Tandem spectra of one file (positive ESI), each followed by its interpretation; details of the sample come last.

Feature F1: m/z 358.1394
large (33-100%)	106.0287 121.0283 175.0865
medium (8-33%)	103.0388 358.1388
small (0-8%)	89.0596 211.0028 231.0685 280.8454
Likely formula C18H19N3O5 ([M+H]+, ion C18H20N3O5+). Likely class: Carboxylic acids and derivatives. Estimated probability 0.98. Eluted at 131 s.
Assigned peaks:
103.0388 C4H7O3+
106.0287 C6H4NO+
121.0283 C7H5O2+
175.0865 C10H11N2O+ (loss of C8H9NO4)
358.1388 C18H20N3O5+ (precursor)

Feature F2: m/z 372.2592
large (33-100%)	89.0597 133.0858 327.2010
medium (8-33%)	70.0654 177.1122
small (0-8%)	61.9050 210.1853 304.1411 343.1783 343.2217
Likely formula C16H34O8 ([M+NH4]+, ion C16H38NO8+). Likely class: Organooxygen compounds. Estimated probability 0.93. Eluted at 135 s.
Ranked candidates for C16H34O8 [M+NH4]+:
CCOCCOCCOCCOCCOCCOCCOCCO (20%)
something else (80%)
Assigned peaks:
89.0597 C4H9O2+
133.0858 C6H13O3+
177.1122 C8H17O4+ (loss of C8H21NO4)
210.1853 C13H24NO+ (loss of C3H14O7)
327.2010 C14H31O8+ (loss of C2H7N)

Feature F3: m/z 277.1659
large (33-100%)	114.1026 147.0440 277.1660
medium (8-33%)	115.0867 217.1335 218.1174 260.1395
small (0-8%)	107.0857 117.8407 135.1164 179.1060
[M+H]+ of C14H20N4O2: Coumaroyl agmatine, NC(N)=NCCCCNC(=O)C=Cc1ccc(O)cc1, or an isomer much like it. Likely class: Cinnamic acids and derivatives. Estimated probability 0.95. Eluted at 138 s.
Ranked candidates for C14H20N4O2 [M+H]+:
Coumaroyl agmatine, NC(N)=NCCCCNC(=O)C=Cc1ccc(O)cc1 (41%)
something else (59%)
Assigned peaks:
107.0857 C8H11+ (loss of C6H10N4O2)
114.1026 C5H12N3+ (loss of C9H9NO2)
115.0867 C5H11N2O+ (loss of C9H10N2O)
135.1164 C10H15+ (loss of C4H6N4O2)
147.0440 C9H7O2+ (loss of C5H14N4)
179.1060 C11H15O2+ (loss of C3H6N4)
217.1335 C13H17N2O+ (loss of CH4N2O)
218.1174 C13H16NO2+ (loss of CH5N3)
260.1395 C14H18N3O2+ (loss of NH3)
277.1660 C14H21N4O2+ (precursor)

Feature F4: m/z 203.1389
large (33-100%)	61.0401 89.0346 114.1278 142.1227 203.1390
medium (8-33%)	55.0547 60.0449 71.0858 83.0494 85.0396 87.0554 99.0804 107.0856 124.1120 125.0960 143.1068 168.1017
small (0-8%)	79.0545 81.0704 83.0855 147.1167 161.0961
Ion formula C9H19N2O3+; adduct and structure open. Estimated probability 1.00. Eluted at 138 s.
Assigned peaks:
55.0547 C4H7+ (loss of C5H12N2O3)
60.0449 C2H6NO+ (loss of C7H13NO2)
71.0858 C5H11+ (loss of C4H8N2O3)
79.0545 C6H7+ (loss of C3H12N2O3)
81.0704 C6H9+ (loss of C3H10N2O3)
83.0494 C5H7O+ (loss of C4H12N2O2)
83.0855 C6H11+ (loss of C3H8N2O3)
85.0396 C3H5N2O+ (loss of C6H14O2)
87.0554 C3H7N2O+ (loss of C6H12O2)
89.0346 C2H5N2O2+ (loss of C7H14O)
99.0804 C6H11O+ (loss of C3H8N2O2)
107.0856 C8H11+ (loss of CH8N2O3)
114.1278 C7H16N+ (loss of C2H3NO3)
124.1120 C8H14N+ (loss of CH5NO3)
125.0960 C8H13O+ (loss of CH6N2O2)
142.1227 C8H16NO+ (loss of CH3NO2)
143.1068 C8H15O2+ (loss of CH4N2O)
168.1017 C9H14NO2+ (loss of H2O + NH3)
203.1390 C9H19N2O3+ (precursor)

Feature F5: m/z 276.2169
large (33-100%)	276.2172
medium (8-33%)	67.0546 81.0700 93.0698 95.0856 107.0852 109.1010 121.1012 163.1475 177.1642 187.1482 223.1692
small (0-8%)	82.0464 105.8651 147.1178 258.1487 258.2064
Ion formula probably C14H30NO4+. Estimated probability 0.75. Eluted at 139 s.
Assigned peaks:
67.0546 C5H7+
81.0700 C6H9+ (loss of C8H21NO4)
93.0698 C7H9+ (loss of C7H21NO4)
95.0856 C7H11+ (loss of C7H19NO4)
107.0852 C8H11+ (loss of C6H19NO4)
109.1010 C8H13+ (loss of C6H17NO4)
121.1012 C9H13+ (loss of C5H17NO4)
163.1475 C12H19+ (loss of C2H11NO4)
177.1642 C13H21+ (loss of CH9NO4)
187.1482 C14H19+ (loss of H11NO4)
223.1692 C14H23O2+ (loss of 2 H2O + NH3)
258.2064 C14H28NO3+ (loss of H2O)
276.2172 C14H30NO4+ (precursor)

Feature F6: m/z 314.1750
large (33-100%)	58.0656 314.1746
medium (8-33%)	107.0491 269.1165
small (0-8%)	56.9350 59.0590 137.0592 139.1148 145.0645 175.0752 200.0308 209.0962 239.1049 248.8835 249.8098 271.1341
[M]+, C19H24NO3, COc1cc2c(cc1O)CC[N+](C)(C)C2Cc1ccc(O)cc1, Lotusine [level 2] Ambiguous: Magnocurarine (COc1cc2c(cc1O)C(Cc1ccc(O)cc1)[N+](C)(C)CC2) fits too. Compound class: Isoquinolines and derivatives. Eluted at 143 s.
Assigned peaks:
58.0656 C3H8N+
107.0491 C7H7O+
137.0592 C8H9O2+ (loss of C11H15NO)
145.0645 C10H9O+ (loss of C9H15NO2)
175.0752 C11H11O2+ (loss of C8H13NO)
209.0962 C15H13O+ (loss of C4H11NO2)
269.1165 C17H17O3+ (loss of C2H7N)
314.1746 C19H24NO3+ (precursor)

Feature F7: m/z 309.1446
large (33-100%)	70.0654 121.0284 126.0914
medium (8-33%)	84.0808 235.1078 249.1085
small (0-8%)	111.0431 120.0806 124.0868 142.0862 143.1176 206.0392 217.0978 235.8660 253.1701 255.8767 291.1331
Likely formula C15H20N2O5 ([M+H]+, ion C15H21N2O5+). Estimated probability 0.73. Eluted at 143 s.
Assigned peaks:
70.0654 C4H8N+
84.0808 C5H10N+
121.0284 C7H5O2+ (loss of C8H16N2O3)
126.0914 C7H12NO+ (loss of C8H9NO4)
143.1176 C7H15N2O+ (loss of C8H6O4)
217.0978 C12H13N2O2+ (loss of C3H8O3)
235.1078 C12H15N2O3+ (loss of C3H6O2)

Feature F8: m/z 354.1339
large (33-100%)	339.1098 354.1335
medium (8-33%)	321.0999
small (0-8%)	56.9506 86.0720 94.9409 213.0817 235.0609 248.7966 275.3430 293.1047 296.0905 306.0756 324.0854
Ion formula C20H20NO5+; adduct and structure open. Estimated probability 1.00. Eluted at 145 s.
Assigned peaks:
306.0756 C18H12NO4+ (loss of C2H8O)
321.0999 C19H15NO4+•
339.1098 C19H17NO5+•
354.1335 C20H20NO5+ (precursor)

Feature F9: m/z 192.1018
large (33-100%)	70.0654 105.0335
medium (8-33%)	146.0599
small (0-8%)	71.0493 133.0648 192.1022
Ion formula C11H14NO2+; adduct and structure open. Estimated probability 0.99. Eluted at 145 s.
Assigned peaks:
70.0654 C4H8N+ (loss of C7H6O2)
105.0335 C7H5O+ (loss of C4H9NO)
146.0599 C9H8NO+ (loss of C2H6O)
192.1022 C11H14NO2+ (precursor)

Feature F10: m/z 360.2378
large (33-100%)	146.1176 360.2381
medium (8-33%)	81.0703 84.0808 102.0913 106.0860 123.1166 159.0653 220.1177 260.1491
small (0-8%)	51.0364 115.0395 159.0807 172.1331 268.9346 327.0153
Ion formula C18H34NO6+; adduct and structure open. Estimated probability 0.99. Eluted at 146 s.
Assigned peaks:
81.0703 C6H9+
84.0808 C5H10N+
102.0913 C5H12NO+
106.0860 C4H12NO2+
115.0395 C5H7O3+
123.1166 C9H15+
146.1176 C7H16NO2+
159.0653 C7H11O4+
159.0807 C11H11O+
172.1331 C9H18NO2+ (loss of C9H16O4)
220.1177 C9H18NO5+ (loss of C9H16O)
260.1491 C12H22NO5+ (loss of C6H12O)
360.2381 C18H34NO6+ (precursor)

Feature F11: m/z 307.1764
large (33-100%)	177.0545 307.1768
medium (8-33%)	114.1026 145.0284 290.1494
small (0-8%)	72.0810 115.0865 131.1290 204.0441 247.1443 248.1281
[M+H]+, C15H22N4O3, COc1cc(C=CC(=O)NCCCCN=C(N)N)ccc1O, Feruloyl agmatine [level 2]. Eluted at 147 s.
Assigned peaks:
72.0810 C4H10N+
114.1026 C5H12N3+ (loss of C10H11NO3)
131.1290 C5H15N4+ (loss of C10H8O3)
145.0284 C9H5O2+ (loss of C6H18N4O)
177.0545 C10H9O3+ feruloyl acylium
307.1768 C15H23N4O3+ (precursor)

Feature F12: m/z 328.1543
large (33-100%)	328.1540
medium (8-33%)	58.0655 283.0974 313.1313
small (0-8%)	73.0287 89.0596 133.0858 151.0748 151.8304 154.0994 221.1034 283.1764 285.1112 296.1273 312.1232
Ion formula C19H22NO4+; adduct and structure open. Estimated probability 0.99. Eluted at 147 s.
Assigned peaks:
58.0655 C3H8N+
73.0287 C3H5O2+
151.0748 C9H11O2+ (loss of C10H11NO2)
285.1112 C17H17O4+ (loss of C2H5N)
296.1273 C18H18NO3+ (loss of CH4O)
312.1232 C18H18NO4+ (loss of CH4)
313.1313 C18H19NO4+•
328.1540 C19H22NO4+ (precursor)

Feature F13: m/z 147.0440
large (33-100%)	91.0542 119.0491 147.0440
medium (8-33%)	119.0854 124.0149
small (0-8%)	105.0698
Ion formula C9H7O2+; adduct and structure open. Estimated probability 1.00. Eluted at 149 s.
Assigned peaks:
91.0542 C7H7+ (loss of C2O2)
119.0491 C8H7O+ (loss of CO)
147.0440 C9H7O2+ (precursor)

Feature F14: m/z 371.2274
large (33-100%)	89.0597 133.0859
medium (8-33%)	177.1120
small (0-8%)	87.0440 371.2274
Ion formula C16H35O9+; adduct and structure open. Likely class: Organooxygen compounds. Estimated probability 0.99. Eluted at 150 s.
Assigned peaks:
87.0440 C4H7O2+
89.0597 C4H9O2+
133.0859 C6H13O3+
177.1120 C8H17O4+ (loss of C8H18O5)
371.2274 C16H35O9+ (precursor)

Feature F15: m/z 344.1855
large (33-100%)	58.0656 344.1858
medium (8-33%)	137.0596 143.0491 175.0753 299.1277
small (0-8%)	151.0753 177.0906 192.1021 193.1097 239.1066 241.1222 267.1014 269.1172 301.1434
[M]+ of C20H26NO4: Tembetarine, COc1ccc(CC2c3cc(O)c(OC)cc3CC[N+]2(C)C)cc1O, or an isomer much like it. Likely class: Isoquinolines and derivatives. Estimated probability 0.92. Eluted at 150 s.
Ranked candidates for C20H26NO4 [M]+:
Tembetarine, COc1ccc(CC2c3cc(O)c(OC)cc3CC[N+]2(C)C)cc1O (9%)
COc1cc(CC2c3cc(O)c(OC)cc3CC[N+]2(C)C)ccc1O (9%)
COc1ccc(CC2c3cc(OC)c(O)cc3CC[N+]2(C)C)cc1O (3%)
something else (79%)
Assigned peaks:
58.0656 C3H8N+
137.0596 C8H9O2+
143.0491 C10H7O+
151.0753 C9H11O2+ (loss of C11H15NO2)
175.0753 C11H11O2+ (loss of C9H15NO2)
267.1014 C17H15O3+ (loss of C3H11NO)
299.1277 C18H19O4+ (loss of C2H7N)
301.1434 C18H21O4+ (loss of C2H5N)
344.1858 C20H26NO4+ (precursor)

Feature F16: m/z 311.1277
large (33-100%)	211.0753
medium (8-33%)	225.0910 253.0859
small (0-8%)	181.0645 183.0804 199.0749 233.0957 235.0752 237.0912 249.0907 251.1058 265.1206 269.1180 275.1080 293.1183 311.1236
Ion formula C19H19O4+; adduct and structure open. Estimated probability 1.00. Eluted at 150 s.
Assigned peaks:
211.0753 C14H11O2+ (loss of C5H8O2)
225.0910 C15H13O2+ (loss of C4H6O2)
251.1058 C17H15O2+ (loss of C2H4O2)
253.0859 C16H13O3+ (loss of C3H6O)

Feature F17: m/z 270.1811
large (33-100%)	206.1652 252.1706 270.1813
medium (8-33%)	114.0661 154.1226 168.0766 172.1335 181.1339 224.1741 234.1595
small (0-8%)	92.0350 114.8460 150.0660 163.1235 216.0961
Likely formula C13H23N3O3 ([M+H]+, ion C13H24N3O3+). Estimated probability 0.95. Eluted at 151 s.
Assigned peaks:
92.0350 C2H6NO3+ (loss of C11H18N2)
114.0661 C4H8N3O+ (loss of C9H16O2)
154.1226 C9H16NO+ (loss of C4H8N2O2)
163.1235 C10H15N2+ (loss of C3H9NO3)
168.0766 C7H10N3O2+ (loss of C6H14O)
172.1335 C9H18NO2+ (loss of C4H6N2O)
181.1339 C10H17N2O+ (loss of C3H7NO2)
206.1652 C12H20N3+ (loss of CH2O2 + H2O)
234.1595 C13H20N3O+ (loss of 2 H2O)
252.1706 C13H22N3O2+ (loss of H2O)
270.1813 C13H24N3O3+ (precursor)

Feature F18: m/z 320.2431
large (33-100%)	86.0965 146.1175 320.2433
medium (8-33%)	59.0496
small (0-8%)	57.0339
Ion formula probably C16H34NO5+. Another ion of the same compound would help confirm this. Estimated probability 0.71. Eluted at 151 s.
Assigned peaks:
59.0496 C3H7O+
86.0965 C5H12N+
146.1175 C7H16NO2+ (loss of C9H18O3)
320.2433 C16H34NO5+ (precursor)

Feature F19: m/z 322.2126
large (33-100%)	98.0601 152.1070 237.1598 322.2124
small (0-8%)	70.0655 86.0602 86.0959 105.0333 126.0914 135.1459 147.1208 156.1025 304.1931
Likely formula C17H27N3O3 ([M+H]+, ion C17H28N3O3+). Estimated probability 0.72. Eluted at 152 s.
Assigned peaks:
70.0655 C4H8N+
86.0602 C4H8NO+
98.0601 C5H8NO+
126.0914 C7H12NO+ (loss of C10H16N2O2)
152.1070 C9H14NO+ (loss of C8H14N2O2)
237.1598 C13H21N2O2+ (loss of C4H7NO)
322.2124 C17H28N3O3+ (precursor)

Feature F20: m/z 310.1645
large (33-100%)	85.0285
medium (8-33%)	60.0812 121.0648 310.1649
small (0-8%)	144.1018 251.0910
Ion formula C16H24NO5+; adduct and structure open. Estimated probability 0.94. Eluted at 153 s.
Assigned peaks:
60.0812 C3H10N+
85.0285 C4H5O2+
121.0648 C8H9O+ (loss of C8H15NO4)
251.0910 C13H15O5+ (loss of C3H9N)
310.1649 C16H24NO5+ (precursor)

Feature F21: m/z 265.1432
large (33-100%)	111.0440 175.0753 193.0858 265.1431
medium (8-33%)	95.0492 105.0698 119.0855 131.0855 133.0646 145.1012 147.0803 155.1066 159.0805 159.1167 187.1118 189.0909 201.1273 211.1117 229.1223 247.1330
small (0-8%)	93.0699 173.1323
Ion formula C15H21O4+; adduct and structure open. Estimated probability 1.00. Eluted at 153 s.
Assigned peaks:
93.0699 C7H9+ (loss of C8H12O4)
95.0492 C6H7O+ (loss of C9H14O3)
105.0698 C8H9+ (loss of C7H12O4)
111.0440 C6H7O2+ (loss of C9H14O2)
119.0855 C9H11+ (loss of C6H10O4)
131.0855 C10H11+ (loss of C5H10O4)
133.0646 C9H9O+ (loss of C6H12O3)
145.1012 C11H13+ (loss of C4H8O4)
147.0803 C10H11O+ (loss of C5H10O3)
155.1066 C9H15O2+ (loss of C6H6O2)
159.0805 C11H11O+ (loss of C4H10O3)
159.1167 C12H15+ (loss of C3H6O4)
173.1323 C13H17+ (loss of C2H4O4)
175.0753 C11H11O2+ (loss of C4H10O2)
187.1118 C13H15O+ (loss of C2H6O3)
189.0909 C12H13O2+ (loss of C3H8O2)
193.0858 C11H13O3+ (loss of C4H8O)
201.1273 C14H17O+ (loss of CH2O2 + H2O)
211.1117 C15H15O+ (loss of 3 H2O)
229.1223 C15H17O2+ (loss of 2 H2O)
247.1330 C15H19O3+ (loss of H2O)
265.1431 C15H21O4+ (precursor)

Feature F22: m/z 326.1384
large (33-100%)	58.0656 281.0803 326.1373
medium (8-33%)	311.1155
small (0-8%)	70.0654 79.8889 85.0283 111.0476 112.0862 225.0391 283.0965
Ion formula probably C19H20NO4+. Estimated probability 0.90. Eluted at 156 s.
Assigned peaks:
58.0656 C3H8N+
70.0654 C4H8N+
85.0283 C4H5O2+
281.0803 C17H13O4+ (loss of C2H7N)
283.0965 C17H15O4+ (loss of C2H5N)
311.1155 C18H17NO4+•
326.1373 C19H20NO4+ (precursor)

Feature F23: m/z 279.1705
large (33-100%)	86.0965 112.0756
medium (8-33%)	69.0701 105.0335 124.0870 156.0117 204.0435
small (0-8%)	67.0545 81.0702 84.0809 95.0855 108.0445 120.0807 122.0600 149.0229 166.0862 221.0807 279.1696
Ion formula C15H23N2O3+; adduct and structure open. Estimated probability 0.92. Eluted at 156 s.
Assigned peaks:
69.0701 C5H9+
81.0702 C6H9+ (loss of C9H14N2O3)
84.0809 C5H10N+ (loss of C10H13NO3)
86.0965 C5H12N+ (loss of C10H11NO3)
95.0855 C7H11+ (loss of C8H12N2O3)
105.0335 C7H5O+ (loss of C8H18N2O2)
108.0445 C6H6NO+ (loss of C9H17NO2)
112.0756 C6H10NO+ (loss of C9H13NO2)
120.0807 C8H10N+ (loss of C7H13NO3)
122.0600 C7H8NO+ (loss of C8H15NO2)
149.0229 C8H5O3+ (loss of C7H18N2)
166.0862 C9H12NO2+ (loss of C6H11NO)
279.1696 C15H23N2O3+ (precursor)

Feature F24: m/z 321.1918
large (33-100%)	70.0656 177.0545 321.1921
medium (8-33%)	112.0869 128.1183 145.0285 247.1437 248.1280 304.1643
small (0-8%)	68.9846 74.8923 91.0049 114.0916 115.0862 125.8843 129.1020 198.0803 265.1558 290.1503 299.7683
Likely formula C16H24N4O3 ([M+H]+, ion C16H25N4O3+). Likely class: Cinnamic acids and derivatives. Estimated probability 0.90. Eluted at 158 s.
Ranked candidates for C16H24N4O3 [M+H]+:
CN=C(N)NCCCCNC(=O)C=Cc1ccc(O)c(OC)c1 (in silico) (20%)
something else (80%)
Assigned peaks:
70.0656 C4H8N+
112.0869 C5H10N3+
115.0862 C5H11N2O+
128.1183 C6H14N3+ (loss of C10H11NO3)
129.1020 C6H13N2O+ (loss of C10H12N2O2)
145.0285 C9H5O2+ (loss of C7H20N4O)
177.0545 C10H9O3+ (loss of C6H16N4)
247.1437 C14H19N2O2+ (loss of C2H6N2O)
248.1280 C14H18NO3+ (loss of C2H7N3)
290.1503 C15H20N3O3+ (loss of CH5N)
321.1921 C16H25N4O3+ (precursor)

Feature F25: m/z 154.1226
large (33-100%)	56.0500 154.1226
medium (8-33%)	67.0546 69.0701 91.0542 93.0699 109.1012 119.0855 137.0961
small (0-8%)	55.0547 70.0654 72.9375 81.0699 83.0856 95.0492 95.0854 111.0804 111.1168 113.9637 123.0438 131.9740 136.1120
Ion formula C9H16NO+; adduct and structure open. Estimated probability 1.00. Eluted at 159 s.
Ranked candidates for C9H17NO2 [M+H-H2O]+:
gabapentin, NCC1(CC(=O)O)CCCCC1 (9%)
9-iminononanoic acid, N=CCCCCCCCC(=O)O (4%)
something else (87%)
Assigned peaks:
55.0547 C4H7+ (loss of C5H9NO)
56.0500 C3H6N+ (loss of C6H10O)
67.0546 C5H7+ (loss of C4H9NO)
69.0701 C5H9+ (loss of C4H7NO)
81.0699 C6H9+ (loss of C3H7NO)
91.0542 C7H7+ (loss of C2H9NO)
93.0699 C7H9+ (loss of C2H7NO)
95.0492 C6H7O+ (loss of C3H9N)
95.0854 C7H11+ (loss of C2H5NO)
109.1012 C8H13+ (loss of CH3NO)
111.0804 C7H11O+ (loss of C2H5N)
119.0855 C9H11+ (loss of H2O + NH3)
136.1120 C9H14N+ (loss of H2O)
137.0961 C9H13O+ (loss of NH3)
154.1226 C9H16NO+ (precursor)

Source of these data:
Source given for the study: environmental samples
Mass spectrometer: Q Exactive
Study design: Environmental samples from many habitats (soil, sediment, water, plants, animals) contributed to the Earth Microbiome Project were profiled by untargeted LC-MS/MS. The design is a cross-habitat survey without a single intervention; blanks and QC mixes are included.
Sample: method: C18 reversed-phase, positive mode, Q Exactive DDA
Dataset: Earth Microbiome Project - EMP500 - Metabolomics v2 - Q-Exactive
